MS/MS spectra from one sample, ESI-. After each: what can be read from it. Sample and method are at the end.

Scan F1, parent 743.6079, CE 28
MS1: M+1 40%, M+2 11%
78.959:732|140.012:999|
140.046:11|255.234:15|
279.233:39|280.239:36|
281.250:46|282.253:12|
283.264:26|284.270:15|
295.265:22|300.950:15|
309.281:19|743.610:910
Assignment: C42H84N2O6P-; most likely C42H85N2O6P as [M-H]-. No structure assigned. Class: Organic phosphoric acids and derivatives. (p = 0.94). Eluted at 555 s.
Peak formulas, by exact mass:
  78.959: O3P-
  140.012: C2H7NO4P-
  281.250: C18H33O2-
  743.610: precursor

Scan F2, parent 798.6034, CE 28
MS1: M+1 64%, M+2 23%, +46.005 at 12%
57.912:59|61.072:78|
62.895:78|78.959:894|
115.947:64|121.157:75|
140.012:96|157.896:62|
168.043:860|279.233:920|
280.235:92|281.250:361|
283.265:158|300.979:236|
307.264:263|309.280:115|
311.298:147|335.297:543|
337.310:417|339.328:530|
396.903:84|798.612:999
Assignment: Fragments are those of a phosphatidylethanolamine. Mass fits PE 40:2, C45H86NO8P, as [M-H]-. Eluted at 557 s.
Peak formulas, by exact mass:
  78.959: O3P-
  140.012: C2H7NO4P-
  168.043: C4H11NO4P-
  279.233: C18H31O2-
  281.250: C18H33O2-
  283.265: C18H35O2-
  307.264: C20H35O2-
  309.280: C20H37O2-
  335.297: C22H39O2-
  339.328: C22H43O2-
  798.612: precursor

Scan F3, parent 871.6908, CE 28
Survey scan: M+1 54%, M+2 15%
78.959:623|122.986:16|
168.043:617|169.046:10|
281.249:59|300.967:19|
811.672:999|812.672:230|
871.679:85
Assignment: Fragments are those of a sphingomyelin. Mass fits SM 43:2;O2, C48H95N2O6P, as [M+HCOO]-. Only the total of carbons and double bonds is known. Eluted at 555 s.
Peak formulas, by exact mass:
  78.959: O3P-
  168.043: C4H11NO4P-
  281.249: C18H33O2-
  811.672: C47H92N2O6P- loss of C2H4O2

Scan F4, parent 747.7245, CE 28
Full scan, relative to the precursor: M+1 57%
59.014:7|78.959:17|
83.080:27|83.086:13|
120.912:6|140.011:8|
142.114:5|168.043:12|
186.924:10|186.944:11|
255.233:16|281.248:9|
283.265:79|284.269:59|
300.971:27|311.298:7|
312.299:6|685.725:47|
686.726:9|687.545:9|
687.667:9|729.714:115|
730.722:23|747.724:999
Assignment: C49H95O4-; most likely C49H96O4 as [M-H]-. No structure assigned. Class: Fatty Acyls. (p = 0.92). Eluted at 556 s.
Chance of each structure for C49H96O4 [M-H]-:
  nonatetracontanedioic acid, O=C(O)CCCCCCCCCCCCCCCCCCCCCCCCCCCCCCCCCCCCCCCCCCCCCCCC(=O)O (18%)
  2,2-bis(18-methylnonadecyl)nonanedioic acid, CC(C)CCCCCCCCCCCCCCCCCC(CCCCCCCCCCCCCCCCCC(C)C)(CCCCCCC(=O)O)C(=O)O (15%)
  not listed (67%)
Peak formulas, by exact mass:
  59.014: C2H3O2-
  83.086: C6H11-
  255.233: C16H31O2-
  281.248: C18H33O2-
  283.265: C18H35O2-
  685.725: C48H93O- loss of CH2O3
  687.667: C46H87O3- loss of C3H8O
  729.714: C49H93O3- loss of H2O
  747.724: precursor

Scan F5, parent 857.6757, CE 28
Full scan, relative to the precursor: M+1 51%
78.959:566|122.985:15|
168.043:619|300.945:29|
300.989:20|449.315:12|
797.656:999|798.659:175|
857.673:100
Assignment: Level 3: SM 42:2;O2 | C47H93N2O6P | [M+HCOO]-. Eluted at 555 s.
Peak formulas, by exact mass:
  78.959: O3P-
  168.043: C4H11NO4P-
  797.656: C46H90N2O6P- loss of C2H4O2
  857.673: precursor

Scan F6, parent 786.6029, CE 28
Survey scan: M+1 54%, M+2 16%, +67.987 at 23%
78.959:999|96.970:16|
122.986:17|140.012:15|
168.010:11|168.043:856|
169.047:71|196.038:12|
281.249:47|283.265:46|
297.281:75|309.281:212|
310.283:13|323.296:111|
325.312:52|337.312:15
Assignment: Level 3: PE 39:1 | C44H86NO8P | [M-H]-. Eluted at 557 s.
Peak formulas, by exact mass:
  78.959: O3P-
  168.043: C4H11NO4P-
  281.249: C18H33O2-
  283.265: C18H35O2-
  297.281: C19H37O2-
  309.281: C20H37O2-
  323.296: C21H39O2-
  325.312: C21H41O2-

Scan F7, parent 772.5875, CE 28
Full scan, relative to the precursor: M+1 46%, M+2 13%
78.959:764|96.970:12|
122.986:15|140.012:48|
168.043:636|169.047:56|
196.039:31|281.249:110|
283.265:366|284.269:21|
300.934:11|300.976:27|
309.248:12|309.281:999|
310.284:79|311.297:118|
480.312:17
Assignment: Level 3: PE 18:0_20:1 | C43H84NO8P | [M-H]-. Eluted at 554 s.
Peak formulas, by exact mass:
  78.959: O3P-
  140.012: C2H7NO4P-
  168.043: C4H11NO4P-
  281.249: C18H33O2-
  283.265: C18H35O2-
  309.281: C20H37O2-
  311.297: C20H39O2-

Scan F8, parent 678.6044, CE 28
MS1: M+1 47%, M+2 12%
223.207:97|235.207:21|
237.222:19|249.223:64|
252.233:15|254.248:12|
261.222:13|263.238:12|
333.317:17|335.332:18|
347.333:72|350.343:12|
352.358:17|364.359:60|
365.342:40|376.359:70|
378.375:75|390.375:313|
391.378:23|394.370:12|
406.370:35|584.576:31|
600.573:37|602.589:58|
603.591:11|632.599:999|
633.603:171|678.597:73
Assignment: Ion formula C42H80NO5-; adduct and structure open. Class: Sphingolipids. (p = 1.00). Eluted at 557 s.
Peak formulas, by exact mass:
  223.207: C15H27O-
  249.223: C17H29O-
  347.333: C24H43O-
  364.359: C24H46NO-
  376.359: C25H46NO-
  378.375: C25H48NO-
  390.375: C26H48NO-
  602.589: C40H76NO2- loss of C2H4O3
  632.599: C41H78NO3- loss of CH2O2
  678.597: precursor

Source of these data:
Species: Mus musculus
MS platform: Thermo Q Exactive HF hybrid Orbitrap
Medium: standard chow diet
Material: liver
Dataset: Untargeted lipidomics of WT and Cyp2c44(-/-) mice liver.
